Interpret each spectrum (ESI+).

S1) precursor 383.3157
S (> 30 %) | 95.085 [C7H11+] / 81.070 [C6H9+]
M (5–30 %) | 307.798 / 157.101 [C12H13+] / 109.101 [C8H13+] / 107.085 [C8H11+] / 107.049 [C7H7O+] / 93.070 [C7H9+] / 79.054 [C6H7+] / 71.085 [C5H11+] / 71.049 [C4H7O+] / 69.070 [C5H9+] / 67.062 / 62.029
-> The ion is C23H43O4+. Possibly formed in the source. Elutes at 19.2 min.

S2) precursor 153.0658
S (> 30 %) | 153.066 [C7H9N2O2+ precursor]
M (5–30 %) | 126.055 [C6H8NO2+ (HCN lost)] / 110.060 [C6H8NO+ (HNCO lost)] / 96.044 [C5H6NO+ (C2H3NO lost)] / 92.049 [C6H6N+ (CH3NO2 lost)] / 80.049 [C5H6N+ (C2H3NO2 lost)] / 53.039 [C4H5+ (C3H4N2O2 lost)]
W (≤ 5 %) | 136.039 / 135.092 / 135.055 [C7H7N2O+ (H2O lost)] / 122.024 [C6H4NO2+ (CH5N lost)] / 108.044 [C6H6NO+ (CH3NO lost)] / 107.060 / 95.049 / 95.037 / 95.013 [C5H3O2+ (C2H6N2 lost)] / 93.070 / 84.044 [C4H6NO+ (C3H3NO lost)] / 82.065 [C5H8N+ (C2HNO2 lost)] / 81.070 / 79.054 / 78.034 [C5H4N+ (C2H5NO2 lost)] / 70.065 / 70.029 [C3H4NO+ (C4H5NO lost)] / 67.042 / 65.038 [C5H5+ (C2H4N2O2 lost)] / 55.054 [C4H7+ (C3H2N2O2 lost)] / 54.034 / 51.023 [C4H3+ (C3H6N2O2 lost)]
-> [M+H]+ of C7H8N2O2: N1-Methyl-2-pyridone-5-carboxamide, Cn1cc(C(N)=O)ccc1=O, or an isomer much like it. Class: Pyridines and derivatives. Elutes at 19.2 min.
Possible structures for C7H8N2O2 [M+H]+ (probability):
N1-Methyl-2-pyridone-5-carboxamide, Cn1cc(C(N)=O)ccc1=O 48%
none of these 52%

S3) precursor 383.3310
S (> 30 %) | 383.331 [C27H43O+ precursor]
M (5–30 %) | 95.085 [C7H11+] / 81.070 [C6H9+] / 71.085 [C5H11+]
W (≤ 5 %) | 275.081 / 181.106 / 161.096 [C11H13O+] / 157.102 [C12H13+] / 126.907 / 109.101 [C8H13+] / 105.070 [C8H9+] / 83.955 / 69.070 [C5H9+] / 67.054 [C5H7+]
-> The ion is C27H43O+. Class: Steroids and steroid derivatives. Elutes at 19.2 min.

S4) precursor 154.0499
S (> 30 %) | 154.050 [C7H8NO3+ precursor]
M (5–30 %) | 108.044 [C6H6NO+ (CH2O2 lost)] / 92.049 [C6H6N+ (CH2O3 lost)] / 58.065
W (≤ 5 %) | 137.847 / 136.076 / 127.058 / 126.091 / 126.077 / 126.055 [C6H8NO2+ (CO lost)] / 120.136 / 111.063 / 110.060 [C6H8NO+ (CO2 lost)] / 109.076 / 108.081 / 108.055 / 97.047 / 95.060 / 93.053 / 84.081 / 84.044 [C4H6NO+ (C3H2O2 lost)] / 83.961 / 80.049 [C5H6N+ (C2H2O3 lost)] / 70.065 [C4H8N+ (C3O3 lost)] / 68.049 [C4H6N+ (C3H2O3 lost)] / 68.013 [C3H2NO+ (C4H6O2 lost)] / 67.054 [C5H7+ (C2HNO3 lost)] / 66.042 / 59.073 / 55.054 [C4H7+ (C3HNO3 lost)] / 53.039 [C4H5+ (C3H3NO3 lost)]
-> C7H8NO3+; most likely C7H7NO3 as [M+H]+. No structure assigned. Elutes at 19.2 min.

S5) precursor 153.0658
S (> 30 %) | 153.066 [C7H9N2O2+ precursor]
M (5–30 %) | 126.055 [C6H8NO2+ (HCN lost)] / 110.060 [C6H8NO+ (HNCO lost)] / 92.049 [C6H6N+ (CH3NO2 lost)] / 80.049 [C5H6N+ (C2H3NO2 lost)]
W (≤ 5 %) | 136.040 [C7H6NO2+ (NH3 lost)] / 135.092 / 135.056 [C7H7N2O+ (H2O lost)] / 122.024 [C6H4NO2+ (CH5N lost)] / 108.044 [C6H6NO+ (CH3NO lost)] / 107.086 / 106.065 / 96.044 [C5H6NO+ (C2H3NO lost)] / 95.049 / 95.036 / 95.013 [C5H3O2+ (C2H6N2 lost)] / 84.044 [C4H6NO+ (C3H3NO lost)] / 82.065 [C5H8N+ (C2HNO2 lost)] / 78.034 [C5H4N+ (C2H5NO2 lost)] / 70.029 [C3H4NO+ (C4H5NO lost)] / 67.042 / 65.039 [C5H5+ (C2H4N2O2 lost)] / 59.981 / 55.054 [C4H7+ (C3H2N2O2 lost)] / 53.039 [C4H5+ (C3H4N2O2 lost)] / 51.023 [C4H3+ (C3H6N2O2 lost)]
-> [M+H]+ of C7H8N2O2: N1-Methyl-2-pyridone-5-carboxamide, Cn1cc(C(N)=O)ccc1=O, or an isomer much like it. Class: Pyridines and derivatives. Elutes at 19.3 min.
Possible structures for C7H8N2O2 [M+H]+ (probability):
N1-Methyl-2-pyridone-5-carboxamide, Cn1cc(C(N)=O)ccc1=O 48%
none of these 52%

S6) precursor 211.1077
S (> 30 %) | 211.107 [C10H15N2O3+ precursor] / 70.065 [C4H8N+ (C6H7NO3 lost)]
M (5–30 %) | 183.149 / 154.074 / 141.102 [C7H13N2O+ (C3H2O2 lost)] / 138.128 / 114.091 [C6H12NO+ (C4H3NO2 lost)] / 114.055 [C5H8NO2+ (C5H7NO lost)] / 98.060 [C5H8NO+ (C5H7NO2 lost)] / 86.096 [C5H12N+ (C5H3NO3 lost)] / 86.060 [C4H8NO+ (C6H7NO2 lost)] / 68.049 [C4H6N+ (C6H9NO3 lost)]
W (≤ 5 %) | 191.970 / 158.107 / 127.086 [C6H11N2O+ (C4H4O2 lost)]
-> C10H15N2O3+; most likely C10H14N2O3 as [M+H]+. No structure assigned. Class: Carboxylic acids and derivatives. Elutes at 19.3 min.
Possible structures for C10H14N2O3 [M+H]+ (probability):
Cyclic-Pro-hyp, O=C1C2CC(O)CN2C(=O)C2CCCN12 30%
none of these 70%

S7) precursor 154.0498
S (> 30 %) | 154.050 [C7H8NO3+ precursor]
M (5–30 %) | 108.044 [C6H6NO+ (CH2O2 lost)] / 92.049 [C6H6N+ (CH2O3 lost)] / 80.049 [C5H6N+ (C2H2O3 lost)] / 58.065
W (≤ 5 %) | 127.058 / 126.102 / 126.091 / 126.055 [C6H8NO2+ (CO lost)] / 111.063 / 111.011 / 110.060 [C6H8NO+ (CO2 lost)] / 109.076 / 108.081 / 96.044 [C5H6NO+ (C2H2O2 lost)] / 95.060 / 95.013 [C5H3O2+ (C2H5NO lost)] / 93.053 / 84.044 [C4H6NO+ (C3H2O2 lost)] / 74.077 / 68.049 [C4H6N+ (C3H2O3 lost)] / 68.013 [C3H2NO+ (C4H6O2 lost)] / 59.073 / 53.039 [C4H5+ (C3H3NO3 lost)]
-> C7H8NO3+; most likely C7H7NO3 as [M+H]+. No structure assigned. Elutes at 19.3 min.

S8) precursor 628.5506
S (> 30 %) | 523.472 [C33H63O4+ (C4H11NO2 lost)] / 383.316 [C23H43O4+] / 355.284 [C21H39O4+]
M (5–30 %) | 599.691 / 498.342 / 288.228 / 257.154 [C17H21O2+] / 148.914 / 141.859 / 99.073
-> C37H74NO6+; most likely C37H70O6 as [M+NH4]+. No structure assigned. Class: Glycerolipids. Elutes at 19.3 min.

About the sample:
Sample origin: Bifidobacterium longum
Instrument: Orbitrap Fusion Lumos
Preparation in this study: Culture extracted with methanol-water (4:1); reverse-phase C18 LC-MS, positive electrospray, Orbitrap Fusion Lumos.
Sample metadata: extract: methanol-water (4:1); material: culture; time: 8 hours; method: C18 reverse phase, positive ESI, Orbitrap Fusion Lumos; treatment: GR-7 (bile salt hydrolase inhibitor) with cholic acid and deoxycholic acid
Title: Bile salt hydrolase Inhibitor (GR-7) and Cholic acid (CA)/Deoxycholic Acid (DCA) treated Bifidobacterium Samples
